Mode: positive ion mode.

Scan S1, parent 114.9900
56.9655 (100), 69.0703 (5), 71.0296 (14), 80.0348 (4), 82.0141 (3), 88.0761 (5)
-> Unknown. tR 1.2 min.

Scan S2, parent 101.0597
53.0392 (3), 55.0550 (100, C4H7+ loss of CH2O2), 56.0499 (4), 56.9655 (41), 57.0704 (6, C4H9+ loss of CO2), 58.0657 (3), 59.0498 (37, C3H7O+ loss of C2H2O), 60.0051 (3), 60.0450 (3), 66.9772 (3), 74.0605 (21), 74.0969 (16), 79.0182 (9), 83.0495 (71, C5H7O+ loss of H2O), 85.0283 (3), 88.0229 (5), 101.0597 (74, C5H9O2+ precursor)
-> Likely formula C5H8O2 ([M+H]+, ion C5H9O2+). Confidence 0.99. tR 1.9 min.
Ranked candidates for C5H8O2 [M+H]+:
  Acetylacetone, CC(=O)CC(C)=O (0.35)
  4-Oxopentanal, CC(=O)CCC=O (0.10)
  Glutaraldehyde, O=CCCCC=O (0.09)
  not listed (0.46)

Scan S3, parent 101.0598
53.0391 (4), 55.0183 (5, C3H3O+ loss of C2H6O), 55.0550 (100, C4H7+ loss of CH2O2), 56.9654 (37), 57.0705 (4, C4H9+ loss of CO2), 58.0657 (6), 59.0498 (47, C3H7O+ loss of C2H2O), 60.0446 (4), 73.0287 (7, C3H5O2+ loss of C2H4), 74.0605 (18), 74.0968 (19), 83.0495 (74, C5H7O+ loss of H2O), 101.0599 (88, C5H9O2+ precursor)
-> Likely formula C5H8O2 ([M+H]+, ion C5H9O2+). Confidence 0.99. tR 2.1 min.
Ranked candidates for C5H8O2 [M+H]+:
  Acetylacetone, CC(=O)CC(C)=O (0.35)
  4-Oxopentanal, CC(=O)CCC=O (0.10)
  Glutaraldehyde, O=CCCCC=O (0.09)
  not listed (0.46)

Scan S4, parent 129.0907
55.0549 (62, C4H7+ loss of C3H6O2), 57.0705 (12, C4H9+ loss of C3H4O2), 59.0498 (18, C3H7O+ loss of C4H6O), 69.0704 (100, C5H9+ loss of C2H4O2), 70.9424 (11), 71.0497 (52, C4H7O+ loss of C3H6O), 73.0653 (27, C4H9O+ loss of C3H4O), 78.9976 (10), 83.0496 (10, C5H7O+ loss of C2H6O), 83.0859 (68, C6H11+ loss of CH2O2), 84.0813 (9), 88.0760 (36), 93.0702 (5, C7H9+ loss of 2 H2O), 101.0602 (5, C5H9O2+ loss of C2H4), 111.0805 (43, C7H11O+ loss of H2O), 111.1169 (12), 111.9687 (11), 129.0911 (16, C7H13O2+ precursor)
-> Likely formula C7H12O2 ([M+H]+, ion C7H13O2+). Confidence 0.92. tR 0.6 min.

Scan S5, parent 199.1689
55.0549 (6, C4H7+), 69.0704 (100, C5H9+), 74.0968 (20), 81.0702 (4, C6H9+), 83.0860 (11, C6H11+), 93.0701 (4), 95.0857 (4, C7H11+), 100.0760 (5), 107.0858 (5, C8H11+ loss of C4H12O2), 111.1169 (51, C8H15+ loss of C4H8O2), 121.1013 (5, C9H13+ loss of C3H10O2), 153.0031 (14), 153.0140 (5), 163.1476 (4, C12H19+ loss of 2 H2O), 171.0133 (15)
-> Composition C12H23O2+; not identified further. Confidence 1.00. tR 2.0 min.

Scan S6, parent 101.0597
55.0549 (100, C4H7+ loss of CH2O2), 56.9655 (52), 57.0704 (7, C4H9+ loss of CO2), 59.0498 (40, C3H7O+ loss of C2H2O), 59.0608 (5), 74.0604 (8), 74.0969 (8), 79.0182 (25), 83.0494 (71, C5H7O+ loss of H2O), 85.0287 (7, C4H5O2+ loss of CH4), 101.0597 (77, C5H9O2+ precursor)
-> Composition C5H9O2+; not identified further. Possibly formed in the source. Confidence 1.00. tR 0.4 min.

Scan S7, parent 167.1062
81.0702 (42, C6H9+ loss of C4H6O2), 82.0141 (14), 93.0702 (40, C7H9+ loss of C3H6O2), 95.0859 (21, C7H11+ loss of C3H4O2), 96.9613 (8), 99.0443 (7, C5H7O2+ loss of C5H8), 100.0245 (19), 107.0856 (100, C8H11+ loss of C2H4O2), 109.0649 (35, C7H9O+ loss of C3H6O), 109.1012 (38, C8H13+ loss of C2H2O2), 110.0088 (55), 123.0805 (16, C8H11O+ loss of C2H4O), 123.1166 (71, C9H15+ loss of CO2), 128.0190 (73), 128.9505 (29), 129.0203 (7), 133.1008 (36), 151.1111 (33)
-> Composition C10H15O2+; not identified further. Confidence 1.00. tR 1.8 min.
Ranked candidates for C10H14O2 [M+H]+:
  Nepetalactone, CC1=COC(=O)C2C(C)CCC12 (0.09)
  Menthofurolactone, CC1CCC2=C(C1)OC(=O)C2C (0.03)
  not listed (0.88)

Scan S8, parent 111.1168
55.0186 (5), 55.0549 (19, C4H7+ loss of C4H8), 56.9655 (30), 67.0549 (4), 69.0704 (100, C5H9+ loss of C3H6), 70.0737 (3), 79.0185 (5), 83.0496 (19), 83.0859 (5, C6H11+ loss of C2H4), 88.0235 (4), 91.0546 (7), 93.0703 (29), 95.0497 (6)
-> Composition C8H15+; not identified further. Confidence 1.00. tR 2.1 min.

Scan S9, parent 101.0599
50.0515 (4), 53.0393 (7, C4H5+ loss of CH4O2), 55.0549 (100, C4H7+ loss of CH2O2), 56.9654 (41), 57.0705 (8, C4H9+ loss of CO2), 59.0498 (49, C3H7O+ loss of C2H2O), 60.9583 (4), 74.0606 (27), 74.0968 (24), 79.0183 (11), 83.0494 (76, C5H7O+ loss of H2O), 84.9596 (5), 88.0236 (6), 101.0598 (86, C5H9O2+ precursor)
-> Composition C5H9O2+; not identified further. Possibly formed in the source. Confidence 1.00. tR 0.8 min.

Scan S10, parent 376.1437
55.0185 (5, C3H3O+), 57.0341 (10, C3H5O+), 61.0290 (5, C2H5O2+), 69.0340 (10, C4H5O+), 73.0289 (38, C3H5O2+), 85.0287 (26, C4H5O2+), 87.0445 (5, C4H7O2+), 97.0284 (14, C5H5O2+), 103.0392 (5, C4H7O3+), 115.0389 (51, C5H7O3+), 125.0232 (10, C6H5O3+), 133.0492 (100, C5H9O4+), 134.0531 (4), 179.0545 (44, C6H11O6+)
-> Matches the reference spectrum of Lactobionic acid. Formula C12H22O12, ion [M+NH4]+, structure O=C(O)C(O)C(O)C(OC1OC(CO)C(O)C(O)C1O)C(O)CO. Stereochemistry is not determined. (Lipids and lipid-like molecules / Fatty Acyls). tR 1.7 min.

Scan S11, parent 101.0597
55.0549 (100, C4H7+ loss of CH2O2), 56.0584 (4), 56.9654 (74), 57.0704 (6, C4H9+ loss of CO2), 58.0657 (6), 59.0498 (41, C3H7O+ loss of C2H2O), 59.0609 (6), 60.0452 (5), 70.0128 (4), 74.0605 (21), 74.0967 (21), 79.0184 (37), 83.0495 (73, C5H7O+ loss of H2O), 85.0287 (7, C4H5O2+ loss of CH4), 88.0233 (7), 101.0598 (100, C5H9O2+ precursor)
-> Composition C5H9O2+; not identified further. Possibly formed in the source. Confidence 1.00. tR 0.6 min.

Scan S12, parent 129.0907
55.0185 (4, C3H3O+ loss of C4H10O), 55.0549 (54, C4H7+ loss of C3H6O2), 57.0705 (5, C4H9+ loss of C3H4O2), 59.0497 (16, C3H7O+ loss of C4H6O), 67.0548 (5, C5H7+ loss of C2H6O2), 69.0704 (100, C5H9+ loss of C2H4O2), 71.0497 (49, C4H7O+ loss of C3H6O), 73.0652 (21, C4H9O+ loss of C3H4O), 83.0496 (13, C5H7O+ loss of C2H6O), 83.0859 (63, C6H11+ loss of CH2O2), 84.0448 (44), 84.0810 (9), 88.0761 (33), 93.0702 (6, C7H9+ loss of 2 H2O), 101.0599 (10, C5H9O2+ loss of C2H4), 111.0806 (35, C7H11O+ loss of H2O), 111.1168 (11), 129.0909 (17, C7H13O2+ precursor)
-> Likely formula C7H12O2 ([M+H]+, ion C7H13O2+). Confidence 0.92. tR 2.1 min.

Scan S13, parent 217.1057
55.0548 (2, C4H7+), 69.0704 (40, C5H9+), 83.0495 (5, C5H7O+), 84.9601 (9), 89.0600 (7, C4H9O2+), 101.0601 (3, C5H9O2+), 111.0440 (17, C6H7O2+), 111.1168 (26, C8H15+), 129.0694 (2), 131.0013 (2), 155.0697 (32, C8H11O3+ loss of C2H6O2), 171.0495 (3), 173.0804 (33, C8H13O4+ loss of C2H4O), 177.0074 (2), 189.0959 (4), 199.0967 (5, C10H15O4+ loss of H2O), 200.0767 (6), 217.1052 (100, C10H17O5+ precursor)
-> Likely formula C10H16O5 ([M+H]+, ion C10H17O5+). Confidence 0.86. tR 1.4 min.
Ranked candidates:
  Lactone G (AA-DEG), O=C1CCCCC(=O)OCCOCCO1 as [M+H]+ (0.30)
  bis(2-hydroxyethyl) hexanedioate, O=C(CCCCC(=O)OCCO)OCCO as [M+H-H2O]+ (0.10)
  6-[2-(2-hydroxyethoxy)ethoxy]-6-oxohexanoic acid, O=C(O)CCCCC(=O)OCCOCCO as [M+H-H2O]+ (0.03)
  not listed (0.57)

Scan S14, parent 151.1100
59.0497 (20, C3H7O+ loss of C7H8), 73.0652 (100, C4H9O+ loss of C6H6), 78.9976 (7), 81.0704 (8, C6H9+ loss of C4H6O), 89.0600 (78), 93.0702 (15, C7H9+ loss of C3H6O), 105.0700 (7, C8H9+ loss of C2H6O), 107.0855 (28, C8H11+ loss of C2H4O), 109.0647 (27, C7H9O+ loss of C3H6), 109.1016 (9, C8H13+ loss of C2H2O), 117.0906 (18), 123.0807 (9, C8H11O+ loss of C2H4), 132.9582 (12), 133.0076 (9), 133.9272 (8), 133.9501 (6), 135.1010 (42), 151.1113 (30, C10H15O+ precursor)
-> Composition C10H15O+; not identified further. Confidence 0.92. tR 0.2 min.

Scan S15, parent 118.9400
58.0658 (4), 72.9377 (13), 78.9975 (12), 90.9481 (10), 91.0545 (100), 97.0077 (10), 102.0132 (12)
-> No confident match or formula. tR 0.7 min.

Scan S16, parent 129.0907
55.0550 (68, C4H7+ loss of C3H6O2), 57.0705 (13, C4H9+ loss of C3H4O2), 59.0497 (17, C3H7O+ loss of C4H6O), 67.0547 (5, C5H7+ loss of C2H6O2), 69.0704 (100, C5H9+ loss of C2H4O2), 70.9425 (6), 71.0497 (49, C4H7O+ loss of C3H6O), 73.0653 (16, C4H9O+ loss of C3H4O), 78.9974 (6), 83.0859 (75, C6H11+ loss of CH2O2), 88.0760 (30), 88.1124 (11), 93.0703 (5, C7H9+ loss of 2 H2O), 101.0602 (12, C5H9O2+ loss of C2H4), 111.0441 (5), 111.0805 (37, C7H11O+ loss of H2O), 111.1168 (13), 129.0908 (18, C7H13O2+ precursor)
-> Likely formula C7H12O2 ([M+H]+, ion C7H13O2+). Confidence 0.92. tR 1.0 min.

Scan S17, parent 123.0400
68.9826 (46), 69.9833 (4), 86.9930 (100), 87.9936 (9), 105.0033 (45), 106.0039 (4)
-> Not annotated. tR 1.2 min.

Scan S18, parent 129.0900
55.0184 (10, C3H3O+ loss of C4H10O), 55.0549 (53, C4H7+ loss of C3H6O2), 57.0705 (10, C4H9+ loss of C3H4O2), 59.0498 (18, C3H7O+ loss of C4H6O), 69.0704 (100, C5H9+ loss of C2H4O2), 70.9423 (11), 71.0496 (54, C4H7O+ loss of C3H6O), 73.0652 (23, C4H9O+ loss of C3H4O), 78.9974 (9), 83.0496 (9, C5H7O+ loss of C2H6O), 83.0858 (65, C6H11+ loss of CH2O2), 84.0809 (8), 88.0760 (34), 93.0701 (11, C7H9+ loss of 2 H2O), 111.0805 (43, C7H11O+ loss of H2O), 111.1169 (14), 111.9684 (11), 129.0909 (17, C7H13O2+ precursor)
-> Likely formula C7H12O2 ([M+H]+, ion C7H13O2+). Confidence 0.92. tR 0.5 min.

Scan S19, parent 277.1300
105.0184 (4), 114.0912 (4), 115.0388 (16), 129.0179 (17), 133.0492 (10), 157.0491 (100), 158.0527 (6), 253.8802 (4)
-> No confident match or formula. tR 0.6 min.

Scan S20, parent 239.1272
59.0498 (34, C3H7O+), 79.9373 (3), 89.0603 (3), 91.0546 (6, C7H7+), 95.0854 (4), 103.0754 (7, C5H11O2+), 105.0335 (100, C7H5O+), 113.9383 (4), 119.0855 (5, C9H11+), 149.0231 (4), 149.0599 (4), 160.9252 (4), 163.0749 (77, C10H11O2+ loss of C3H8O2), 165.8375 (3), 195.1217 (4)
-> Likely formula C13H18O4 ([M+H]+, ion C13H19O4+). Confidence 0.99. tR 0.6 min.
Ranked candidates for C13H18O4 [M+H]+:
  2-[2-(2-methoxyethoxy)ethoxy]-1-phenylethanone, COCCOCCOCC(=O)c1ccccc1 (0.14)
  1-(2-hydroxypropoxy)propan-2-yl benzoate, CC(O)COCC(C)OC(=O)c1ccccc1 (0.09)
  not listed (0.77)

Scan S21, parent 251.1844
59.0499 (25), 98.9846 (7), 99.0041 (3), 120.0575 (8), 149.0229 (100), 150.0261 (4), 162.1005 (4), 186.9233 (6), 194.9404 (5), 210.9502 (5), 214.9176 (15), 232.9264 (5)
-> Unknown. tR 0.5 min.

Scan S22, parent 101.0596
53.0392 (5, C4H5+ loss of CH4O2), 55.0549 (100, C4H7+ loss of CH2O2), 56.9654 (62), 57.0704 (6, C4H9+ loss of CO2), 59.0498 (41, C3H7O+ loss of C2H2O), 60.9583 (5), 69.0103 (7), 70.0131 (4), 74.0605 (10), 74.0969 (10), 79.0183 (18), 83.0495 (88, C5H7O+ loss of H2O), 84.9600 (9), 85.9423 (4), 88.0234 (16), 94.0464 (4), 101.0599 (84, C5H9O2+ precursor)
-> Likely formula C5H8O2 ([M+H]+, ion C5H9O2+). Confidence 0.98. tR 1.6 min.
Ranked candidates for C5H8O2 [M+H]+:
  Acetylacetone, CC(=O)CC(C)=O (0.35)
  4-Oxopentanal, CC(=O)CCC=O (0.10)
  Glutaraldehyde, O=CCCCC=O (0.09)
  not listed (0.46)

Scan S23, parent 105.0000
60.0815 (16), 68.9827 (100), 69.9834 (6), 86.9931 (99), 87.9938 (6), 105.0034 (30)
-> Not annotated. tR 1.3 min.

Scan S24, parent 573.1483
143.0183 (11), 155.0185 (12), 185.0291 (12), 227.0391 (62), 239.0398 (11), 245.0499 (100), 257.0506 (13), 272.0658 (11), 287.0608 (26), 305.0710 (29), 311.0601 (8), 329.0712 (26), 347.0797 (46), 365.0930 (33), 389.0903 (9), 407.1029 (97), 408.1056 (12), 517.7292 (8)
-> Unassigned. tR 1.5 min.

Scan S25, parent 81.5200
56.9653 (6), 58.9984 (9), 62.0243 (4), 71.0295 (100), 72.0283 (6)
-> Unassigned. tR 1.2 min.

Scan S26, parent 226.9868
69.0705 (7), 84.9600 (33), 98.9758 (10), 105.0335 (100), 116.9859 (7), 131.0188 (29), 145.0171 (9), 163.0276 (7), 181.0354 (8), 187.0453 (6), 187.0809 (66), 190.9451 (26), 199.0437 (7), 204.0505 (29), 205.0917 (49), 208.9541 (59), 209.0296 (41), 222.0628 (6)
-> Not annotated. tR 1.1 min.

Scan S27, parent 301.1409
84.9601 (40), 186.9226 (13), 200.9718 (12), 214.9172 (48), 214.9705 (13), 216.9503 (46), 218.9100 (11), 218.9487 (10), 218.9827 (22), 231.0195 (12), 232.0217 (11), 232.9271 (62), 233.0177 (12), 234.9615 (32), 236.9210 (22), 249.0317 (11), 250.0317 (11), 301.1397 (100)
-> No annotation. tR 1.2 min.

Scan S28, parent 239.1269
59.0498 (45, C3H7O+), 89.0600 (8, C4H9O2+), 90.8832 (3), 90.9301 (3), 103.0755 (7, C5H11O2+), 105.0336 (100, C7H5O+), 109.1004 (3), 122.8809 (4), 146.9737 (5), 163.0746 (88, C10H11O2+ loss of C3H8O2), 164.0788 (5), 174.9909 (9), 186.1686 (4)
-> Likely formula C13H18O4 ([M+H]+, ion C13H19O4+). Confidence 0.98. tR 2.1 min.
Ranked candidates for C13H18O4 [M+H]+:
  2-[2-(2-methoxyethoxy)ethoxy]-1-phenylethanone, COCCOCCOCC(=O)c1ccccc1 (0.14)
  1-(2-hydroxypropoxy)propan-2-yl benzoate, CC(O)COCC(C)OC(=O)c1ccccc1 (0.09)
  not listed (0.77)

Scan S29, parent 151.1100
59.0498 (27, C3H7O+ loss of C7H8), 73.0653 (100, C4H9O+ loss of C6H6), 81.0703 (11, C6H9+ loss of C4H6O), 86.9931 (8), 89.0600 (85), 93.0701 (20, C7H9+ loss of C3H6O), 107.0856 (38, C8H11+ loss of C2H4O), 109.0648 (38, C7H9O+ loss of C3H6), 109.1015 (10, C8H13+ loss of C2H2O), 117.0909 (16), 123.0805 (10, C8H11O+ loss of C2H4), 128.0186 (12), 132.9584 (8), 133.0075 (11), 133.0346 (9), 133.1013 (11, C10H13+ loss of H2O), 135.1012 (38), 151.1113 (26, C10H15O+ precursor)
-> Composition C10H15O+; not identified further. Confidence 0.92. tR 2.2 min.

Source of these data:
Listed for the study as a whole: Bacteria, Fungi
Acquired on: Q Exactive Plus
Study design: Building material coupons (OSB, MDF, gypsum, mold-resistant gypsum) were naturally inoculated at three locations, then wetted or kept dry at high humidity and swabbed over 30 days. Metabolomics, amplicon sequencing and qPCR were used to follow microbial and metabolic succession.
Material: building material coupon swab
Setting: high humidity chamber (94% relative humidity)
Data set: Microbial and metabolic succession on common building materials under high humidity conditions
